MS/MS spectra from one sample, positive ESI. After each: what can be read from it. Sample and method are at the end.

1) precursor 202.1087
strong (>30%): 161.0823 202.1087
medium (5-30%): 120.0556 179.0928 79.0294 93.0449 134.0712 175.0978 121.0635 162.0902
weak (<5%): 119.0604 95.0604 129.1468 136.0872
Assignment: Composition C10H12N5+; not identified further. Retention time: 454 s.
Annotated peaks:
- 202.1087 precursor
- 175.0978 C9H11N4+ loss of HCN
- 161.0823 C8H9N4+ loss of C2H3N
- 134.0712 C7H8N3+ loss of C3H4N2
- 120.0556 C6H6N3+ loss of C4H6N2
- 93.0449 C5H5N2+ loss of C5H7N3
- 79.0294 C4H3N2+ loss of C6H9N3

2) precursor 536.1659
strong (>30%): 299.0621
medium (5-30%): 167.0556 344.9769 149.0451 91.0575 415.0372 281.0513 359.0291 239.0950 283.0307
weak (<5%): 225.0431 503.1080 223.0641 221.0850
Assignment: Unknown. Retention time: 458 s.

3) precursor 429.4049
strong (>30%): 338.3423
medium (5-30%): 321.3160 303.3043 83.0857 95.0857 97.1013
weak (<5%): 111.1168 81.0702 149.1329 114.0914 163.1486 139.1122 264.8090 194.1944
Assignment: Composition C25H53N2O3+; not identified further. Retention time: 407 s.
Annotated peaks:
- 338.3423 C22H44NO+ loss of C3H9NO2
- 321.3160 C22H41O+ loss of C3H12N2O2
- 303.3043 C22H39+ loss of C3H14N2O3
- 111.1168 C8H15+
- 97.1013 C7H13+
- 95.0857 C7H11+
- 83.0857 C6H11+

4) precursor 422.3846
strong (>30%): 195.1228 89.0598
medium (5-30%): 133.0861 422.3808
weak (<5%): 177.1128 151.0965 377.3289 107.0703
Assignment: C23H52NO5+; most likely C23H48O5 as [M+NH4]+. No structure assigned. Retention time: 388 s.
Annotated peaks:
- 422.3808 precursor
- 195.1228 C8H19O5+
Chance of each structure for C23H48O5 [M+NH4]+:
- 2-[2-[2-(2-pentadecoxyethoxy)ethoxy]ethoxy]ethanol, CCCCCCCCCCCCCCCOCCOCCOCCOCCO 0.48
- other 0.52

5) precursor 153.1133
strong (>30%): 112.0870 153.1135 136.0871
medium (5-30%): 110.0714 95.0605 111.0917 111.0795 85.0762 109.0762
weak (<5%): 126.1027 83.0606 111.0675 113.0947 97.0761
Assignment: Composition C7H13N4+; not identified further. Retention time: 468 s.
Annotated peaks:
- 153.1135 precursor
- 136.0871 C7H10N3+ loss of NH3
- 126.1027 C6H12N3+ loss of HCN
- 112.0870 C5H10N3+ loss of C2H3N
- 111.0917 C6H11N2+ loss of CH2N2
- 110.0714 C5H8N3+ loss of C2H5N
- 109.0762 C6H9N2+ loss of CH4N2
- 95.0605 C5H7N2+ loss of C2H6N2
- 85.0762 C4H9N2+ loss of C3H4N2

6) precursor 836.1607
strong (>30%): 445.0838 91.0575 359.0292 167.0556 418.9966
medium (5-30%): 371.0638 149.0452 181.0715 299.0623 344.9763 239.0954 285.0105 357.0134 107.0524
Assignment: Unassigned. Retention time: 438 s.

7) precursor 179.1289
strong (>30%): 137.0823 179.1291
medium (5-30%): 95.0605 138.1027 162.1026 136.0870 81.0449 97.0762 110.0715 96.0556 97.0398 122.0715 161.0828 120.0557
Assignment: Composition C9H15N4+; not identified further. Retention time: 459 s.
Annotated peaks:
- 179.1291 precursor
- 162.1026 C9H12N3+ loss of NH3
- 138.1027 C7H12N3+ loss of C2H3N
- 137.0823 C6H9N4+ loss of C3H6
- 136.0870 C7H10N3+ loss of C2H5N
- 122.0715 C6H8N3+ loss of C3H7N
- 120.0557 C6H6N3+ loss of C3H9N
- 110.0715 C5H8N3+ loss of C4H7N
- 97.0762 C5H9N2+ loss of C4H6N2
- 96.0556 C4H6N3+ loss of C5H9N
- 95.0605 C5H7N2+ loss of C4H8N2
- 81.0449 C4H5N2+ loss of C5H10N2

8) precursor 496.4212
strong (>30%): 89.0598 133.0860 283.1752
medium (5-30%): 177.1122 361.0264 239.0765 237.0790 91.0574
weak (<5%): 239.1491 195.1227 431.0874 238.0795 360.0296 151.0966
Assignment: C26H58NO7+; most likely C26H54O7 as [M+NH4]+. No structure assigned. Class: Organooxygen compounds. Retention time: 399 s.
Annotated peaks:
- 283.1752 C12H27O7+
- 239.1491 C10H23O6+
- 195.1227 C8H19O5+
Chance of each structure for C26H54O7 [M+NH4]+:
- 3,6,9,12,15,18-Hexaoxadotriacontan-1-ol, CCCCCCCCCCCCCCOCCOCCOCCOCCOCCOCCO 0.30
- CCCCCCCCCCCCC(C)OCCOCCOCCOCCOCCOCCO (in silico) 0.07
- other 0.63

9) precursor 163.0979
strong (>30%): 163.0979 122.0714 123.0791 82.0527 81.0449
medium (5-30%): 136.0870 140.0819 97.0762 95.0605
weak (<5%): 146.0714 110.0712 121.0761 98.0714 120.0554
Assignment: Composition C8H11N4+; not identified further. Retention time: 397 s.
Annotated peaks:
- 163.0979 precursor
- 146.0714 C8H8N3+ loss of NH3
- 136.0870 C7H10N3+ loss of HCN
- 123.0791 C6H9N3+•
- 122.0714 C6H8N3+ loss of C2H3N
- 97.0762 C5H9N2+ loss of C3H2N2
- 95.0605 C5H7N2+ loss of C3H4N2
- 81.0449 C4H5N2+ loss of C4H6N2

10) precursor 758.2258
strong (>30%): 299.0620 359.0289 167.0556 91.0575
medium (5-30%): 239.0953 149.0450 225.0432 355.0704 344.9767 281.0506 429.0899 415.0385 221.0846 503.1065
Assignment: Unassigned. Retention time: 431 s.

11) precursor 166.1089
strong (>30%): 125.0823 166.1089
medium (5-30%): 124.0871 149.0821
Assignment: Composition C7H12N5+; not identified further. Retention time: 421 s.
Annotated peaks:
- 166.1089 precursor
- 149.0821 C7H9N4+ loss of NH3
- 125.0823 C5H9N4+ loss of C2H3N
- 124.0871 C6H10N3+ loss of CH2N2

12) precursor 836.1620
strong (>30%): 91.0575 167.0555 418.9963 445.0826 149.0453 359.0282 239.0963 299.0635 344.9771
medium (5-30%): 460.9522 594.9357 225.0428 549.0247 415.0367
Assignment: Unassigned. Retention time: 459 s.

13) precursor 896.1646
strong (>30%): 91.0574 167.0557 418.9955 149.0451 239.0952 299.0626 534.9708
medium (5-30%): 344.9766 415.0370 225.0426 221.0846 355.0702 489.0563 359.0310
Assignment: No confident match or formula. Retention time: 441 s.

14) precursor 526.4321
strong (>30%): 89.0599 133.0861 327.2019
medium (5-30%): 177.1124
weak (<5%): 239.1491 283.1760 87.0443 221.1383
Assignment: C27H60NO8+; most likely C27H56O8 as [M+NH4]+. No structure assigned. Retention time: 386 s.
Annotated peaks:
- 327.2019 C14H31O8+ loss of C13H29N
Chance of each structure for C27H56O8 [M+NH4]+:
- CCCCCCCCCCCCCOCCOCCOCCOCCOCCOCCOCCO 0.19
- CCCCCCCCCCCC(C)OCCOCCOCCOCCOCCOCCOCCO (in silico) 0.10
- other 0.71

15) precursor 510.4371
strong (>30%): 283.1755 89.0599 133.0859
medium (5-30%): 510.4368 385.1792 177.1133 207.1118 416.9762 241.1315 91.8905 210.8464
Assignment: C27H60NO7+; most likely C27H56O7 as [M+NH4]+. No structure assigned. Retention time: 387 s.
Annotated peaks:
- 510.4368 precursor
- 283.1755 C12H27O7+
Chance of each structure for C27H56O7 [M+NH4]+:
- CCCCCCCCCCCCCCCOCCOCCOCCOCCOCCOCCO 0.36
- CCCCCCCCCCCCCC(C)OCCOCCOCCOCCOCCOCCO (in silico) 0.07
- other 0.57

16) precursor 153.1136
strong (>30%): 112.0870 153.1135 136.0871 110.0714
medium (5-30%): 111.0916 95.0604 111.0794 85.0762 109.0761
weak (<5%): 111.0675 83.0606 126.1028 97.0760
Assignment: Composition C7H13N4+; not identified further. Retention time: 403 s.
Annotated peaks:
- 153.1135 precursor
- 136.0871 C7H10N3+ loss of NH3
- 112.0870 C5H10N3+ loss of C2H3N
- 111.0916 C6H11N2+ loss of CH2N2
- 110.0714 C5H8N3+ loss of C2H5N
- 109.0761 C6H9N2+ loss of CH4N2
- 95.0604 C5H7N2+ loss of C2H6N2
- 85.0762 C4H9N2+ loss of C3H4N2

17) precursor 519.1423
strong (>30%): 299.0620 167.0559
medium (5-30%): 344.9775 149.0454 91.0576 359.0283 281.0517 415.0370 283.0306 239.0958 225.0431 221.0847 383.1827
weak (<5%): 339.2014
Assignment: Not annotated. Retention time: 390 s.

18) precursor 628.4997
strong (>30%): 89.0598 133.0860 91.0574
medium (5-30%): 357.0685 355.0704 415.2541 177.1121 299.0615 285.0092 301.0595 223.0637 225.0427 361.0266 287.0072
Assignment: C32H70NO10+; most likely C32H66O10 as [M+NH4]+. No structure assigned. Retention time: 397 s.
Annotated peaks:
- 415.2541 C18H39O10+
- 177.1121 C8H17O4+
- 133.0860 C6H13O3+
- 89.0598 C4H9O2+
Chance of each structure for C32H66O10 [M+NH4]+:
- CCCCCCCCCCCCCCOCCOCCOCCOCCOCCOCCOCCOCCOCCO 0.28
- other 0.72

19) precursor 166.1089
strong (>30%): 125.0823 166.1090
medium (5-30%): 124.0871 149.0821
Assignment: Composition C7H12N5+; not identified further. Retention time: 463 s.
Annotated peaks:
- 166.1090 precursor
- 149.0821 C7H9N4+ loss of NH3
- 125.0823 C5H9N4+ loss of C2H3N
- 124.0871 C6H10N3+ loss of CH2N2

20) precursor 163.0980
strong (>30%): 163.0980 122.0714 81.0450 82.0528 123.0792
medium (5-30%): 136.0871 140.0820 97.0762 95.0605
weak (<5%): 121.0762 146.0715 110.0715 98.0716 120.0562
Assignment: Composition C8H11N4+; not identified further. Retention time: 423 s.
Annotated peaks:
- 163.0980 precursor
- 136.0871 C7H10N3+ loss of HCN
- 123.0792 C6H9N3+•
- 122.0714 C6H8N3+ loss of C2H3N
- 121.0762 C7H9N2+ loss of CH2N2
- 97.0762 C5H9N2+ loss of C3H2N2
- 95.0605 C5H7N2+ loss of C3H4N2
- 81.0450 C4H5N2+ loss of C4H6N2

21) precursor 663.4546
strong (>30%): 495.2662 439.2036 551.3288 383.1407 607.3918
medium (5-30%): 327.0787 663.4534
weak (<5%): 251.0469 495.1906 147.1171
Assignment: [M+H]+, C42H63O4P, CC(C)(C)c1ccc(OP(=O)(Oc2ccc(C(C)(C)C)cc2C(C)(C)C)Oc2ccc(C(C)(C)C)cc2C(C)(C)C)c(C(C)(C)C)c1, Tris(2,4-di-tert-butylphenyl)phosphate [level 2]. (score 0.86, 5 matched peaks). Retention time: 409 s.
Annotated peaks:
- 663.4534 precursor
- 607.3918 C38H56O4P+ loss of C4H8
- 551.3288 C34H48O4P+ loss of C8H16
- 495.2662 C30H40O4P+ loss of C12H24
- 439.2036 C26H32O4P+
- 383.1407 C22H24O4P+

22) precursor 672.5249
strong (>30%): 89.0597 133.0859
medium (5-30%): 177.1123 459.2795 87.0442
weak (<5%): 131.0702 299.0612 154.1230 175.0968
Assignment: C34H74NO11+; most likely C34H70O11 as [M+NH4]+. No structure assigned. Retention time: 396 s.
Annotated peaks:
- 459.2795 C20H43O11+
- 177.1123 C8H17O4+
- 133.0859 C6H13O3+
- 89.0597 C4H9O2+
- 87.0442 C4H7O2+
Chance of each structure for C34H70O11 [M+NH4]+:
- CCCCCCCCCCCCCCOCCOCCOCCOCCOCCOCCOCCOCCOCCOCCO 0.28
- CCCCCCCCCCCCC(C)OCCOCCOCCOCCOCCOCCOCCOCCOCCOCCO (in silico) 0.05
- other 0.67

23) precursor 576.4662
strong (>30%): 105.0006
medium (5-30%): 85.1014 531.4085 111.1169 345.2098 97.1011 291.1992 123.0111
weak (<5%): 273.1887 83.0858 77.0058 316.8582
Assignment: C32H66NO5S+; most likely C32H62O5S as [M+NH4]+. No structure assigned. Retention time: 399 s.
Annotated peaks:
- 531.4085 C30H59O5S+ loss of C2H7N
- 291.1992 C15H31O3S+
- 273.1887 C15H29O2S+
- 123.0111 C3H7O3S+
- 111.1169 C8H15+
- 105.0006 C3H5O2S+
- 97.1011 C7H13+
- 85.1014 C6H13+
- 83.0858 C6H11+

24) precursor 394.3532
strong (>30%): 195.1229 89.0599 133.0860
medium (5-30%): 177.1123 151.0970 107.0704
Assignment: C21H48NO5+; most likely C21H44O5 as [M+NH4]+. No structure assigned. Retention time: 386 s.
Annotated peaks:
- 195.1229 C8H19O5+ loss of C13H29N
- 151.0970 C6H15O4+
- 107.0704 C4H11O3+
Chance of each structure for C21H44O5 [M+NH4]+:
- 2-[2-[2-(2-tridecoxyethoxy)ethoxy]ethoxy]ethanol, CCCCCCCCCCCCCOCCOCCOCCOCCO 0.13
- 2-[2-[2-(2-tridecan-7-yloxyethoxy)ethoxy]ethoxy]ethanol, CCCCCCC(CCCCCC)OCCOCCOCCOCCO 0.06
- CCCCCCCCCCCC(C)OCCOCCOCCOCCO (in silico) 0.04
- other 0.77

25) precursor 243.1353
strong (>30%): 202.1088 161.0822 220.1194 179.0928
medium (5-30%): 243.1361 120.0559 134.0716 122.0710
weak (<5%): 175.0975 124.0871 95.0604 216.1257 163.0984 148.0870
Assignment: Composition C12H15N6+; not identified further. Another ion of the same compound would help confirm this. Retention time: 471 s.
Annotated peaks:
- 243.1361 precursor
- 202.1088 C10H12N5+ loss of C2H3N
- 175.0975 C9H11N4+ loss of C3H4N2
- 161.0822 C8H9N4+ loss of C4H6N2
- 134.0716 C7H8N3+ loss of C5H7N3
- 124.0871 C6H10N3+ loss of C6H5N3
- 122.0710 C6H8N3+ loss of C6H7N3
- 120.0559 C6H6N3+ loss of C6H9N3

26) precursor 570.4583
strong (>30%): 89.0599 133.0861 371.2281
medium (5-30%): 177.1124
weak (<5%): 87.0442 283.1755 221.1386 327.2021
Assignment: C29H64NO9+; most likely C29H60O9 as [M+NH4]+. No structure assigned. Class: Organooxygen compounds. Retention time: 385 s.
Annotated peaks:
- 371.2281 C16H35O9+ loss of C13H29N
- 283.1755 C12H27O7+
- 177.1124 C8H17O4+
- 133.0861 C6H13O3+
- 89.0599 C4H9O2+
- 87.0442 C4H7O2+
Chance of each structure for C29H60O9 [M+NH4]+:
- CCCCCCCCCCCC(C)OCCOCCOCCOCCOCCOCCOCCOCCO 0.26
- CCCCCCCCCCCCCOCCOCCOCCOCCOCCOCCOCCOCCO 0.14
- CCCCCCCCCCC(CC)OCCOCCOCCOCCOCCOCCOCCOCCO (in silico) 0.04
- CCCCCCC(CCCCCC)OCCOCCOCCOCCOCCOCCOCCOCCO (in silico) 0.03
- other 0.53

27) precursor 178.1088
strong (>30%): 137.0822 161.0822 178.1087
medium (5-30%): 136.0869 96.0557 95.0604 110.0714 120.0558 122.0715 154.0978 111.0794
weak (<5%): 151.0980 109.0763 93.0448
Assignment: Composition C8H12N5+; not identified further. Retention time: 408 s.
Annotated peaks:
- 178.1087 precursor
- 161.0822 C8H9N4+ loss of NH3
- 151.0980 C7H11N4+ loss of HCN
- 137.0822 C6H9N4+ loss of C2H3N
- 136.0869 C7H10N3+ loss of CH2N2
- 122.0715 C6H8N3+ loss of C2H4N2
- 120.0558 C6H6N3+ loss of C2H6N2
- 110.0714 C5H8N3+ loss of C3H4N2
- 109.0763 C6H9N2+ loss of C2H3N3
- 96.0557 C4H6N3+ loss of C4H6N2
- 95.0604 C5H7N2+ loss of C3H5N3
- 93.0448 C5H5N2+ loss of C3H7N3

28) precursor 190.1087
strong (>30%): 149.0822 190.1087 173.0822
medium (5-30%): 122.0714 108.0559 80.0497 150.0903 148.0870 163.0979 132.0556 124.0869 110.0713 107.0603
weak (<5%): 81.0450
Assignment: Composition C9H12N5+; not identified further. Retention time: 387 s.
Annotated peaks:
- 190.1087 precursor
- 173.0822 C9H9N4+ loss of NH3
- 163.0979 C8H11N4+ loss of HCN
- 150.0903 C7H10N4+•
- 149.0822 C7H9N4+ loss of C2H3N
- 148.0870 C8H10N3+ loss of CH2N2
- 132.0556 C7H6N3+ loss of C2H6N2
- 124.0869 C6H10N3+ loss of C3H2N2
- 122.0714 C6H8N3+ loss of C3H4N2
- 110.0713 C5H8N3+ loss of C4H4N2
- 108.0559 C5H6N3+ loss of C4H6N2
- 107.0603 C6H7N2+ loss of C3H5N3
- 81.0450 C4H5N2+ loss of C5H7N3
- 80.0497 C5H6N+ loss of C4H6N4

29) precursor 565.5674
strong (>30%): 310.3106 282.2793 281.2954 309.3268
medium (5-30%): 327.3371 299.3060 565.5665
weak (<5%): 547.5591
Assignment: Composition C36H73N2O2+; not identified further. Retention time: 456 s.
Annotated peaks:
- 565.5665 precursor
- 327.3371 C20H43N2O+
- 310.3106 C20H40NO+
- 309.3268 C20H41N2+
- 299.3060 C18H39N2O+
- 282.2793 C18H36NO+
- 281.2954 C18H37N2+

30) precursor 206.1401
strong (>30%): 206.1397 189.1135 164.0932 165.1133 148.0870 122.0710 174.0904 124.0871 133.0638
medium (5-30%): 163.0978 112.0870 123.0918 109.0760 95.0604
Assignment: Composition C10H16N5+; not identified further. Retention time: 460 s.
Annotated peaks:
- 206.1397 precursor
- 189.1135 C10H13N4+ loss of NH3
- 174.0904 C9H10N4+•
- 165.1133 C8H13N4+ loss of C2H3N
- 164.0932 C7H10N5+ loss of C3H6
- 163.0978 C8H11N4+ loss of C2H5N
- 148.0870 C8H10N3+ loss of C2H6N2
- 133.0638 C7H7N3+•
- 124.0871 C6H10N3+ loss of C4H6N2
- 123.0918 C7H11N2+ loss of C3H5N3
- 122.0710 C6H8N3+ loss of C4H8N2
- 112.0870 C5H10N3+ loss of C5H6N2
- 109.0760 C6H9N2+ loss of C4H7N3
- 95.0604 C5H7N2+ loss of C5H9N3

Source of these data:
Mass spectrometer: Q Exactive
Study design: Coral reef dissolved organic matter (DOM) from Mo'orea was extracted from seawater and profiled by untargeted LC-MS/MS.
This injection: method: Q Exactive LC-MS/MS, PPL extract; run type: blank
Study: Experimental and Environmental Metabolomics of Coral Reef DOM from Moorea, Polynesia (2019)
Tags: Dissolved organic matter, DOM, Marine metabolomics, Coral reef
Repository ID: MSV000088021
